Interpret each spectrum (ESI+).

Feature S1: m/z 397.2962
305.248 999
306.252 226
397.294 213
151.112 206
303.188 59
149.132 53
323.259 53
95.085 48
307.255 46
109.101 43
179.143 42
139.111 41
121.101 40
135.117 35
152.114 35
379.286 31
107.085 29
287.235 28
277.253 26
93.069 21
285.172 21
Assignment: Ion C23H41O5+, likely [M+H]+ of C23H40O5; structure open. Likely class: Fatty Acyls. (p = 0.98). Eluted at 492 s.
Ranked candidates for C23H40O5 [M+H]+: CCCc1oc(CCCCCCCCCCC(=O)OCC(O)CO)c(C)c1C (in silico), p=0.14 | CCCc1oc(CCCCCCCCCCC(=O)OC(CO)CO)c(C)c1C (in silico), p=0.08 | other, p=0.78

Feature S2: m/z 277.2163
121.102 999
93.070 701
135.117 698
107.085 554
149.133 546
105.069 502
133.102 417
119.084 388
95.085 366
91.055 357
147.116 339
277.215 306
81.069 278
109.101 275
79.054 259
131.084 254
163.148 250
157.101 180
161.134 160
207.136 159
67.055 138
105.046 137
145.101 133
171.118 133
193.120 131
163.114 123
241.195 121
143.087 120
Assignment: The ion is C18H29O2+. (p = 1.00). Eluted at 470 s.

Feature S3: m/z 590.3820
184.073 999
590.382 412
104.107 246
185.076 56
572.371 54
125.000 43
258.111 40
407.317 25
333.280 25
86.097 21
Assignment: Ion C30H57NO8P+, likely [M+H]+ of C30H56NO8P; structure open. Likely class: Glycerophospholipids. (p = 0.98). Eluted at 445 s.
Ranked candidates for C30H56NO8P [M+H]+: CCCCCc1oc(CCCCCCCCCCC(=O)OCC(O)COP(=O)([O-])OCC[N+](C)(C)C)c(C)c1C (in silico), p=0.13 | CCCCCc1oc(CCCCCCCCCCC(=O)OC(CO)COP(=O)([O-])OCC[N+](C)(C)C)c(C)c1C (in silico), p=0.07 | other, p=0.80

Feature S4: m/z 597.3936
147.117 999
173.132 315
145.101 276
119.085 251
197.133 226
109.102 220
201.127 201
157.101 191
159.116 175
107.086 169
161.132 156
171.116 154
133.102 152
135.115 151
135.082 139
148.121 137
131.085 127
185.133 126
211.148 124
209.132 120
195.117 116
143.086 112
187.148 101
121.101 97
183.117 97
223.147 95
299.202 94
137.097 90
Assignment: The ion is C40H53O4+. Likely class: Prenol lipids. (p = 1.00). Eluted at 552 s.

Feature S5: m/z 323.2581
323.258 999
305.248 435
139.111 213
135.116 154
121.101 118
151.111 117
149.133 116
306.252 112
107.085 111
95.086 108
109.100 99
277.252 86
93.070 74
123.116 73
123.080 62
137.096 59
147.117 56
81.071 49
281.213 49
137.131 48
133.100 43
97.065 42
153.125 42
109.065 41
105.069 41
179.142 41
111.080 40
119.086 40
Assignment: Ion C20H35O3+, likely [M+H]+ of C20H34O3; structure open. (p = 0.98). Eluted at 519 s.
Ranked candidates for C20H34O3 [M+H]+: CCCc1oc(CCCCCCCCCCC(=O)O)c(C)c1C, p=0.47 | CC1=C(CCC(C)CCCC(C)CC(=O)O)C(C)(C)CCC1=O, p=0.04 | other, p=0.49

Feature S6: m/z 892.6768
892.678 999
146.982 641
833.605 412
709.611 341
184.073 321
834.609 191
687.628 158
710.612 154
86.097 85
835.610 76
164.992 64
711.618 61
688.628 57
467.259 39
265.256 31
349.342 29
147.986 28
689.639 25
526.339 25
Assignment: Ion C50H96NNaO8P+, likely [M+Na]+ of C50H96NO8P; structure open. Likely class: Glycerophospholipids. (p = 0.94). Eluted at 634 s.

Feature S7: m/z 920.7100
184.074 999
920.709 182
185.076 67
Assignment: phosphatidylcholine; PC 46:5; C54H98NO8P; [M+H]+. Sum composition; the individual chains are not resolved. Eluted at 538 s.

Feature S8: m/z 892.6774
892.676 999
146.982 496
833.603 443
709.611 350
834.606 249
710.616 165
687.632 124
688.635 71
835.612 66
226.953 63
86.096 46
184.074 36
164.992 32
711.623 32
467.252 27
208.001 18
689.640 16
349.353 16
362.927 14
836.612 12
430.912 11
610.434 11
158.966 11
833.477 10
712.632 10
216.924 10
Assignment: Ion C50H96NNaO8P+, likely [M+Na]+ of C50H96NO8P; structure open. Likely class: Glycerophospholipids. (p = 0.93). Eluted at 789 s.

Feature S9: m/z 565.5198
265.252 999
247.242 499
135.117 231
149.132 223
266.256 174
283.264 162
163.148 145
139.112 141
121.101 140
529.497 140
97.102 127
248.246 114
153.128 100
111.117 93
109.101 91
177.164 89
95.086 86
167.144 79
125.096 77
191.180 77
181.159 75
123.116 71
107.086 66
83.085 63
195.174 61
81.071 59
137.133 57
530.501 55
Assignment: The ion is C36H69O4+. Likely class: Fatty Acyls. (p = 1.00). Eluted at 541 s.

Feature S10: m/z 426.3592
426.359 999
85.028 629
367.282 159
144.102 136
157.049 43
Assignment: The ion is C25H48NO4+. Likely class: Fatty Acyls. (p = 1.00). Eluted at 453 s.

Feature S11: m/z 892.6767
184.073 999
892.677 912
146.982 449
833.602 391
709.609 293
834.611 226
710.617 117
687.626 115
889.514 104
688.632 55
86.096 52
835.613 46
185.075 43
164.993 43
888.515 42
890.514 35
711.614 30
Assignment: The ion is C50H96NNaO8P+. Likely class: Glycerophospholipids. (p = 0.97). Eluted at 570 s.

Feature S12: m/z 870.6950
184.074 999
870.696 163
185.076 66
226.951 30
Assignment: phosphatidylcholine; PC 42:2; C50H96NO8P; [M+H]+. Sum composition; the individual chains are not resolved. Eluted at 789 s.

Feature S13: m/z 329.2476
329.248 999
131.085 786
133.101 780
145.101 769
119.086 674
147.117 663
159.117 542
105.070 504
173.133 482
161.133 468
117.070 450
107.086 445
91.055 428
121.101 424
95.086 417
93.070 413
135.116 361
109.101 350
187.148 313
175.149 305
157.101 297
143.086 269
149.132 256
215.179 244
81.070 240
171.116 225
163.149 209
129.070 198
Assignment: The ion is C22H33O2+. Likely class: Fatty Acyls. (p = 1.00). Eluted at 506 s.

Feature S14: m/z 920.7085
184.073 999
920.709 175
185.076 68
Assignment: [M+H]+ of PC 46:5, C54H98NO8P (rule-based lipid annotation). Sum composition; the individual chains are not resolved. Eluted at 606 s.

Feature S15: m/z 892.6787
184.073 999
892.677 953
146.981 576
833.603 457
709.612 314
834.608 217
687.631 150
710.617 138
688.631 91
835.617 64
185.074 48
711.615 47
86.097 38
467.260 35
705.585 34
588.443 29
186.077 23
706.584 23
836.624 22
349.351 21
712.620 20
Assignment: The ion is C50H96NNaO8P+. Likely class: Glycerophospholipids. (p = 0.97). Eluted at 601 s.

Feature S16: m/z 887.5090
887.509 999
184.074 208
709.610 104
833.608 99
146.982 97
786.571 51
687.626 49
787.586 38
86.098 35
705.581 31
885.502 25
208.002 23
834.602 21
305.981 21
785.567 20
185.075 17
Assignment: Not annotated. Eluted at 569 s.

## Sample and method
Source given for the study: food metagenome
MS platform: maXis
Method: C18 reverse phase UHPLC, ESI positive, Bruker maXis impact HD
Material: Mackerel_raw
Title: GFOP - Food - Beverage - Data set 1
